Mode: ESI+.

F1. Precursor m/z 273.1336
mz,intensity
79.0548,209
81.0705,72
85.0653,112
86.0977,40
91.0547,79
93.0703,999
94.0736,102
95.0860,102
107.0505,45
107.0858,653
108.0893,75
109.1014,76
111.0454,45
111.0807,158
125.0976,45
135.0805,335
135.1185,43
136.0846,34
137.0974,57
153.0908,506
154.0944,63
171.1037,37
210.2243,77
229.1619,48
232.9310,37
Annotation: Likely formula C13H20O6 ([M+H]+, ion C13H21O6+). (p = 0.97). Elutes at 209 s.
Annotated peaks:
- 153.0908 C9H13O2+
- 135.0805 C9H11O+
- 111.0807 C7H11O+
- 109.1014 C8H13+
- 107.0858 C8H11+
- 95.0860 C7H11+
- 93.0703 C7H9+
- 91.0547 C7H7+
- 85.0653 C5H9O+
- 81.0705 C6H9+
- 79.0548 C6H7+

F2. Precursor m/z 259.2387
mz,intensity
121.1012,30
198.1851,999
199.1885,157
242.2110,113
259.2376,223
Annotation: Likely formula C14H30N2O2 ([M+H]+, ion C14H31N2O2+). (p = 0.98). Elutes at 216 s.
Chance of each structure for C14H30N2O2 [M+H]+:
- N-[2-(2-hydroxyethylamino)ethyl]decanamide, CCCCCCCCCC(=O)NCCNCCO: 15%
- not listed: 85%
Annotated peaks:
- 259.2376 C14H31N2O2+ precursor
- 242.2110 C14H28NO2+ loss of NH3
- 198.1851 C12H24NO+ loss of C2H7NO

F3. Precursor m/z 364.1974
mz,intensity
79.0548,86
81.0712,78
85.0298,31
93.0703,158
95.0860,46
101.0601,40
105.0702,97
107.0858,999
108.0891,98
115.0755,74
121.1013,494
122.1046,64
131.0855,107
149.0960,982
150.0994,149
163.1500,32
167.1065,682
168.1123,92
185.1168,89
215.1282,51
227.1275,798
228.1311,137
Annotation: Likely formula C16H26O8 ([M+NH4]+, ion C16H30NO8+). Class: Carboxylic acids and derivatives. (p = 0.99). Elutes at 220 s.
Annotated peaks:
- 227.1275 C12H19O4+
- 215.1282 C11H19O4+
- 185.1168 C10H17O3+
- 167.1065 C10H15O2+
- 149.0960 C10H13O+
- 131.0855 C10H11+
- 121.1013 C9H13+
- 115.0755 C6H11O2+
- 107.0858 C8H11+
- 105.0702 C8H9+
- 101.0601 C5H9O2+
- 95.0860 C7H11+
- 93.0703 C7H9+
- 79.0548 C6H7+

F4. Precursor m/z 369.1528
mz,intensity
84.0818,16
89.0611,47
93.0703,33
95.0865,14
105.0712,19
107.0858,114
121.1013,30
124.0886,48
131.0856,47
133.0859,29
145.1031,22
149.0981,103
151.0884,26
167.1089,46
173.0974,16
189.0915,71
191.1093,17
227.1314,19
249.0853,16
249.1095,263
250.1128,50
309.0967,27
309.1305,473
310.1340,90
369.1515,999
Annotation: Likely formula C16H26O8 ([M+Na]+, ion C16H26NaO8+). (p = 0.93). Elutes at 220 s.
Annotated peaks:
- 369.1515 C16H26NaO8+ precursor
- 309.1305 C14H22NaO6+ loss of C2H4O2
- 249.1095 C12H18NaO4+
- 189.0915 C12H13O2+
- 131.0856 C10H11+
- 121.1013 C9H13+
- 107.0858 C8H11+
- 93.0703 C7H9+

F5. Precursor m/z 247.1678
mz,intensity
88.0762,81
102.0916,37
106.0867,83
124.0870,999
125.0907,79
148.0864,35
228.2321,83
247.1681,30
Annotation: Ion formula C12H19N6+; adduct and structure open. (p = 0.97). Elutes at 221 s.
Annotated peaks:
- 247.1681 C12H19N6+ precursor
- 124.0870 C6H10N3+

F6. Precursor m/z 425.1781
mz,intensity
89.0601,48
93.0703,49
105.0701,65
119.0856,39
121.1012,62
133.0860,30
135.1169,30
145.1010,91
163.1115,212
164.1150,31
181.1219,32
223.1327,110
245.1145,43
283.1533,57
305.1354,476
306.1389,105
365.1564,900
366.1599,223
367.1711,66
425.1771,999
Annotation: Likely formula C19H30O9 ([M+Na]+, ion C19H30NaO9+). (p = 0.96). Elutes at 223 s.
Chance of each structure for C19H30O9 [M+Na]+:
- CCC(OC(C)=O)C(C)C1OC(OC(C)=O)(C(=O)OC)CC(OC(C)=O)C1C: 7%
- CC(=O)OCC(OC(C)=O)C(OC(C)=O)C1OC(C)(C)CC(OC(C)=O)C1C: 5%
- CCC(OC(C)=O)C(OC(C)=O)C1OC(C)(C(=O)OC)CC(OC(C)=O)C1C: 4%
- CCC(OC(C)=O)C(OC(C)=O)C1OC(OC(C)=O)(C(=O)OC)CC(C)C1C: 4%
- not listed: 80%
Annotated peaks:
- 425.1771 C19H30NaO9+ precursor
- 365.1564 C17H26NaO7+ loss of C2H4O2
- 305.1354 C15H22NaO5+
- 245.1145 C13H18NaO3+
- 223.1327 C13H19O3+
- 163.1115 C11H15O+
- 145.1010 C11H13+
- 121.1012 C9H13+
- 119.0856 C9H11+
- 105.0701 C8H9+
- 93.0703 C7H9+
- 89.0601 C4H9O2+

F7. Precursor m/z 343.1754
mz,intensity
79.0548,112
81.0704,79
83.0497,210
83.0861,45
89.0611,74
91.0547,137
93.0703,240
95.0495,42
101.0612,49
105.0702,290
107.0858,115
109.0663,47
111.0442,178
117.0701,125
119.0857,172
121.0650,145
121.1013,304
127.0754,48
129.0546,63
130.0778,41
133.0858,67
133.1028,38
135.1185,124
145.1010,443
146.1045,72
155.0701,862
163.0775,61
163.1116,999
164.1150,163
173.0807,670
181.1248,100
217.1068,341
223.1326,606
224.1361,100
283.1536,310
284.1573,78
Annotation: Likely formula C17H26O7 ([M+H]+, ion C17H27O7+). (p = 0.98). Elutes at 224 s.
Annotated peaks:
- 283.1536 C15H23O5+ loss of C2H4O2
- 223.1326 C13H19O3+
- 217.1068 C10H17O5+
- 173.0807 C8H13O4+
- 163.1116 C11H15O+
- 155.0701 C8H11O3+
- 145.1010 C11H13+
- 129.0546 C6H9O3+
- 127.0754 C7H11O2+
- 121.1013 C9H13+
- 121.0650 C8H9O+
- 119.0857 C9H11+
- 117.0701 C9H9+
- 111.0442 C6H7O2+
- 107.0858 C8H11+
- 105.0702 C8H9+
- 95.0495 C6H7O+
- 93.0703 C7H9+
- 91.0547 C7H7+
- 83.0861 C6H11+
- 83.0497 C5H7O+
- 81.0704 C6H9+
- 79.0548 C6H7+

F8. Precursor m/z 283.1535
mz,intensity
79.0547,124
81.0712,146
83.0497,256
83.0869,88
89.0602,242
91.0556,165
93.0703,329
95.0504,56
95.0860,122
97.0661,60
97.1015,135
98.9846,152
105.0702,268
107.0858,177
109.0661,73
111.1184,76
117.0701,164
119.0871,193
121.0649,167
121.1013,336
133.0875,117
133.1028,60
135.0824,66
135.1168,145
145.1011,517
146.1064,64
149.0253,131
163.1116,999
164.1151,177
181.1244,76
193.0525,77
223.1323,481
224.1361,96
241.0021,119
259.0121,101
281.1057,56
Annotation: Likely formula C15H22O5 ([M+H]+, ion C15H23O5+). (p = 0.99). Elutes at 224 s.
Annotated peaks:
- 223.1323 C13H19O3+ loss of C2H4O2
- 163.1116 C11H15O+
- 145.1011 C11H13+
- 135.1168 C10H15+
- 121.1013 C9H13+
- 121.0649 C8H9O+
- 117.0701 C9H9+
- 107.0858 C8H11+
- 105.0702 C8H9+
- 97.1015 C7H13+
- 95.0860 C7H11+
- 93.0703 C7H9+
- 89.0602 C4H9O2+
- 83.0497 C5H7O+
- 79.0547 C6H7+

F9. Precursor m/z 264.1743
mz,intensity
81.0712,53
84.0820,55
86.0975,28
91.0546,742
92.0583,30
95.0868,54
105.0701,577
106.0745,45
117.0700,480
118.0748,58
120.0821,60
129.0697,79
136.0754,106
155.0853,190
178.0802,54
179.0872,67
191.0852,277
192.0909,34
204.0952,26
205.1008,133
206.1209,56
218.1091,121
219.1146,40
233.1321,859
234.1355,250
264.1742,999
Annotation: Ion formula C19H22N+; adduct and structure open. Class: Dibenzocycloheptenes. (p = 1.00). Elutes at 228 s.
Annotated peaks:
- 264.1742 C19H22N+ precursor
- 233.1321 C18H17+ loss of CH5N
- 218.1091 C17H14+•
- 205.1008 C16H13+ loss of C3H9N
- 191.0852 C15H11+ loss of C4H11N
- 155.0853 C12H11+
- 129.0697 C10H9+
- 117.0700 C9H9+
- 105.0701 C8H9+
- 91.0546 C7H7+

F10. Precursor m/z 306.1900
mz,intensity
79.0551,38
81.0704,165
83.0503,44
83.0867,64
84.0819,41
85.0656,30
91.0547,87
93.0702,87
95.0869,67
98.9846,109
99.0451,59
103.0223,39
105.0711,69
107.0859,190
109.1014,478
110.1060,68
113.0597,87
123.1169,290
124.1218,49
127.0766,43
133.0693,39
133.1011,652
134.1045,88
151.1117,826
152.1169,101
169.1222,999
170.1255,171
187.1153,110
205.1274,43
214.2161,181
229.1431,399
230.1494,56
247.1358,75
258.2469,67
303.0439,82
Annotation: Likely formula C14H24O6 ([M+NH4]+, ion C14H28NO6+). (p = 0.96). Elutes at 229 s.
Annotated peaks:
- 229.1431 C12H21O4+ loss of C2H7NO2
- 169.1222 C10H17O2+
- 151.1117 C10H15O+
- 123.1169 C9H15+
- 113.0597 C6H9O2+
- 109.1014 C8H13+
- 107.0859 C8H11+
- 99.0451 C5H7O2+
- 93.0702 C7H9+
- 91.0547 C7H7+
- 81.0704 C6H9+

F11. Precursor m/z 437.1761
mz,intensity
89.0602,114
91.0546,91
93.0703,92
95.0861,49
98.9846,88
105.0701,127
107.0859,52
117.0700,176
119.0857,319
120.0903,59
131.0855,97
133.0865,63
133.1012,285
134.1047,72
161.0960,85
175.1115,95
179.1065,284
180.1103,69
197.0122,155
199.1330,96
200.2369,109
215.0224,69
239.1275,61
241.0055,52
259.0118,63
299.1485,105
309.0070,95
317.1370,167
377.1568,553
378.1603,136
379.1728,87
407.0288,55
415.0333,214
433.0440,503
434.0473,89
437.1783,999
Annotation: Likely formula C20H30O9 ([M+Na]+, ion C20H30NaO9+). (p = 0.96). Elutes at 230 s.
Annotated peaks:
- 437.1783 C20H30NaO9+ precursor
- 379.1728 C18H28NaO7+ loss of C2H2O2
- 377.1568 C18H26NaO7+ loss of C2H4O2
- 317.1370 C16H22NaO5+
- 239.1275 C13H19O4+
- 199.1330 C11H19O3+
- 179.1065 C11H15O2+
- 175.1115 C12H15O+
- 161.0960 C11H13O+
- 131.0855 C10H11+
- 119.0857 C9H11+
- 117.0700 C9H9+
- 107.0859 C8H11+
- 105.0701 C8H9+
- 95.0861 C7H11+
- 93.0703 C7H9+
- 91.0546 C7H7+
- 89.0602 C4H9O2+

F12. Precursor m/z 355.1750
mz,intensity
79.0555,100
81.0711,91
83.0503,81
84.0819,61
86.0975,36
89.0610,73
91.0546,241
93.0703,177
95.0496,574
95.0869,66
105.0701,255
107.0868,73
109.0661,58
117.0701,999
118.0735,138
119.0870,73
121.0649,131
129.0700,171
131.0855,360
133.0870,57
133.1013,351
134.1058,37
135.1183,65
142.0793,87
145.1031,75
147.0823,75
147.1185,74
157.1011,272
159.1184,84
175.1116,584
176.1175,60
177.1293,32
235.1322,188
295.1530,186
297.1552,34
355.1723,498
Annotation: Likely formula C18H26O7 ([M+H]+, ion C18H27O7+). (p = 0.94). Elutes at 230 s.
Annotated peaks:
- 355.1723 C18H27O7+ precursor
- 235.1322 C14H19O3+
- 175.1116 C12H15O+
- 157.1011 C12H13+
- 131.0855 C10H11+
- 129.0700 C10H9+
- 121.0649 C8H9O+
- 117.0701 C9H9+
- 105.0701 C8H9+
- 95.0496 C6H7O+
- 93.0703 C7H9+
- 91.0546 C7H7+

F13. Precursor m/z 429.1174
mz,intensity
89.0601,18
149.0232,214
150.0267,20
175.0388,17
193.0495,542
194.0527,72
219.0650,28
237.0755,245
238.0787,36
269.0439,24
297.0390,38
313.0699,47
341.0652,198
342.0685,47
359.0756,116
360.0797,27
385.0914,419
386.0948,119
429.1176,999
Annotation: Ion formula C22H21O9+; adduct and structure open. Class: Carboxylic acids and derivatives. (p = 0.95). Elutes at 231 s.
Annotated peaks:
- 429.1176 C22H21O9+ precursor
- 385.0914 C20H17O8+ loss of C2H4O
- 359.0756 C18H15O8+ loss of C4H6O
- 341.0652 C18H13O7+ loss of C4H8O2
- 313.0699 C17H13O6+
- 297.0390 C16H9O6+
- 269.0439 C15H9O5+
- 237.0755 C12H13O5+
- 219.0650 C12H11O4+
- 193.0495 C10H9O4+
- 149.0232 C8H5O3+

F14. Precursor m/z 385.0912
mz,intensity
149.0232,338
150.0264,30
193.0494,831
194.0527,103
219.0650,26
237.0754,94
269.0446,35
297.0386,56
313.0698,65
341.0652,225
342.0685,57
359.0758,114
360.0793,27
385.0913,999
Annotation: Ion formula C20H17O8+; adduct and structure open. (p = 0.98). Elutes at 231 s.
Annotated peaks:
- 385.0913 C20H17O8+ precursor
- 359.0758 C18H15O8+ loss of C2H2
- 341.0652 C18H13O7+ loss of C2H4O
- 313.0698 C17H13O6+ loss of C3H4O2
- 297.0386 C16H9O6+ loss of C4H8O2
- 269.0446 C15H9O5+
- 237.0754 C12H13O5+
- 193.0494 C10H9O4+
- 149.0232 C8H5O3+

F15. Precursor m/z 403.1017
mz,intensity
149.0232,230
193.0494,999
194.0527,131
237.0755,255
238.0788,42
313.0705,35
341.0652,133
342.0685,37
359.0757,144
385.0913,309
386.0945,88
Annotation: Ion formula C20H19O9+; adduct and structure open. (p = 0.99). Elutes at 232 s.
Annotated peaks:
- 385.0913 C20H17O8+ loss of H2O
- 359.0757 C18H15O8+ loss of C2H4O
- 341.0652 C18H13O7+ loss of C2H6O2
- 237.0755 C12H13O5+
- 193.0494 C10H9O4+
- 149.0232 C8H5O3+

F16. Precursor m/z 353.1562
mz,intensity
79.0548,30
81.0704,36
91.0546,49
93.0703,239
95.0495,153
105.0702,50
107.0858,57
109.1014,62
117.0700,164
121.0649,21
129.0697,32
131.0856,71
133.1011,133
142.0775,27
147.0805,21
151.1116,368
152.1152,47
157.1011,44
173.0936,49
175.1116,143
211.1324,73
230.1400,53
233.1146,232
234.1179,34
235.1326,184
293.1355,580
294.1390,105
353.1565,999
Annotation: Likely formula C16H26O7 ([M+Na]+, ion C16H26NaO7+). (p = 0.99). Elutes at 232 s.
Annotated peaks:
- 353.1565 C16H26NaO7+ precursor
- 293.1355 C14H22NaO5+ loss of C2H4O2
- 235.1326 C14H19O3+
- 233.1146 C12H18NaO3+
- 211.1324 C12H19O3+
- 175.1116 C12H15O+
- 173.0936 C10H14NaO+
- 157.1011 C12H13+
- 151.1116 C10H15O+
- 131.0856 C10H11+
- 129.0697 C10H9+
- 117.0700 C9H9+
- 109.1014 C8H13+
- 107.0858 C8H11+
- 105.0702 C8H9+
- 95.0495 C6H7O+
- 93.0703 C7H9+
- 91.0546 C7H7+
- 81.0704 C6H9+
- 79.0548 C6H7+

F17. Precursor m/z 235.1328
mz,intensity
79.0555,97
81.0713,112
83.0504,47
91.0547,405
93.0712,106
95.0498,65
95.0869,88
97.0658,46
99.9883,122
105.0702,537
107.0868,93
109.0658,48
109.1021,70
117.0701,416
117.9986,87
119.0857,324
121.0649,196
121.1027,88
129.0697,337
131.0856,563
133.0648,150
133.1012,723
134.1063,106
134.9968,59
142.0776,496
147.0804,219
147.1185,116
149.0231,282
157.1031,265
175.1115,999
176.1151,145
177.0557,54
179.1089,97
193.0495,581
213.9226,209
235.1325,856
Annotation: Ion formula C14H19O3+; adduct and structure open. May be an in-source fragment. (p = 1.00). Elutes at 234 s.
Annotated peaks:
- 235.1325 C14H19O3+ precursor
- 177.0557 C10H9O3+ loss of C4H10
- 175.1115 C12H15O+ loss of C2H4O2
- 149.0231 C8H5O3+ loss of C6H14
- 147.0804 C10H11O+ loss of C4H8O2
- 142.0776 C11H10+•
- 133.0648 C9H9O+
- 131.0856 C10H11+
- 129.0697 C10H9+
- 121.0649 C8H9O+
- 119.0857 C9H11+
- 117.0701 C9H9+
- 109.1021 C8H13+
- 109.0658 C7H9O+
- 105.0702 C8H9+
- 97.0658 C6H9O+
- 95.0498 C6H7O+
- 91.0547 C7H7+

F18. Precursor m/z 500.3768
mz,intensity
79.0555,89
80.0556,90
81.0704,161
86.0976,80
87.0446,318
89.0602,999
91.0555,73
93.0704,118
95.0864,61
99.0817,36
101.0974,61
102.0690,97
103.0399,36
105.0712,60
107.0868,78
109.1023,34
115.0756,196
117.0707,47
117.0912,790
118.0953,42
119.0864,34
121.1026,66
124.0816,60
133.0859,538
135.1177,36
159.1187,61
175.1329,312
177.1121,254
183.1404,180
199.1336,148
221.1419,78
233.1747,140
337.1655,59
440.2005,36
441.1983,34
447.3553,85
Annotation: Likely formula C24H50O9 ([M+NH4]+, ion C24H54NO9+). Class: Organooxygen compounds. (p = 0.90). Elutes at 236 s.
Annotated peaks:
- 233.1747 C12H25O4+
- 199.1336 C11H19O3+
- 175.1329 C9H19O3+
- 117.0912 C6H13O2+
- 117.0707 C9H9+
- 115.0756 C6H11O2+
- 95.0864 C7H11+
- 93.0704 C7H9+
- 89.0602 C4H9O2+
- 87.0446 C4H7O2+
- 81.0704 C6H9+

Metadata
Organism or sample type: Homo sapiens
Mass spectrometer: Q Exactive
Preparation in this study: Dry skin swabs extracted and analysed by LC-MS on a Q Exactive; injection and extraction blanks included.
This injection: clinical group: pre rupture; material: skin swab, left hip (dry swab); time: 0 days since placement
Dataset: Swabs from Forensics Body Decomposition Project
Keywords: Corpse, Swab, Decomposition
